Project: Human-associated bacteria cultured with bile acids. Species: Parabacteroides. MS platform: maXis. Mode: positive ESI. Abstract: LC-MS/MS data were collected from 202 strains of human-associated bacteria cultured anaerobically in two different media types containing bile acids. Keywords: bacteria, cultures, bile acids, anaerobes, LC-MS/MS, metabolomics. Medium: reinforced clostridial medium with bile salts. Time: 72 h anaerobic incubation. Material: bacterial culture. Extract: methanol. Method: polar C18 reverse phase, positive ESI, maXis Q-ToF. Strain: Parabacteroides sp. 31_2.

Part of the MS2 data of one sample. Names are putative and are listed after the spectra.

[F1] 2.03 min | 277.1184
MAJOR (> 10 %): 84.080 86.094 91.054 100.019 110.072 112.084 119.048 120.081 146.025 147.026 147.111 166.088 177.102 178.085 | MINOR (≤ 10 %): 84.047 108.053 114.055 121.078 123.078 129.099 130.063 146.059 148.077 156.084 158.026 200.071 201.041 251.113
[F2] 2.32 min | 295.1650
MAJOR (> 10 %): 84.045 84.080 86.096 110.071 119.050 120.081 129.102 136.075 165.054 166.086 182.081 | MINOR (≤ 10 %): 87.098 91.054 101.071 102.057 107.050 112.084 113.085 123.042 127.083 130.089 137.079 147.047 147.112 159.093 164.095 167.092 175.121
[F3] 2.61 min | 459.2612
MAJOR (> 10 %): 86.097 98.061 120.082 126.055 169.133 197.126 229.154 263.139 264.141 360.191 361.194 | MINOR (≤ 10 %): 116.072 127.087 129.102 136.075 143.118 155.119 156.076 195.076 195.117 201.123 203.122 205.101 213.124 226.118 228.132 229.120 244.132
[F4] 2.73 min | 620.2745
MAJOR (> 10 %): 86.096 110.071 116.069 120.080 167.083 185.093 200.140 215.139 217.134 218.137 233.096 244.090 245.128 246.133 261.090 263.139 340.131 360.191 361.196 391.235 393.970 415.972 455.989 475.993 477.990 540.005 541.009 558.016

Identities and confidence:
F1 (277.1184): Ion C14H17N2O4+, likely [M+H]+ of C14H16N2O4; structure open. Class: Carboxylic acids and derivatives. Confidence 0.93.
F2 (295.1650): H-Leu-Tyr-OH, CC(C)CC(N)C(=O)NC(Cc1ccc(O)cc1)C(=O)O or a close isomer (C15H22N2O4, [M+H]+). Class: Carboxylic acids and derivatives.
Structure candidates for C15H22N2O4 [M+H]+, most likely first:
H-Leu-Tyr-OH, CC(C)CC(N)C(=O)NC(Cc1ccc(O)cc1)C(=O)O 0.44
Ile-Tyr, CCC(C)C(N)C(=O)NC(Cc1ccc(O)cc1)C(=O)O 0.07
something else 0.49
F3 (459.2612): Ion C24H35N4O5+, likely [M+H]+ of C24H34N4O5; structure open. Class: Polypeptides.
Structure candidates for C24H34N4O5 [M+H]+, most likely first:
CC(C)C(N)C(=O)N1CCCC1C(=O)N1CCCC1C(=O)NC(Cc1ccccc1)C(=O)O (in silico) 0.23
something else 0.77
F4 (620.2745): Ion C29H42N5O8S+, likely [M+H]+ of C29H41N5O8S; structure open. Class: Polypeptides. Confidence 0.93.
Structure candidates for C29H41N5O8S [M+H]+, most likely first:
CSCCC(NC(=O)C(N)CCC(=O)O)C(=O)N1CCCC1C(=O)NC(Cc1ccccc1)C(=O)N1CCCC1C(=O)O (in silico) 0.12
CSCCC(N)C(=O)NC(CCC(=O)O)C(=O)N1CCCC1C(=O)NC(Cc1ccccc1)C(=O)N1CCCC1C(=O)O (in silico) 0.03
something else 0.85
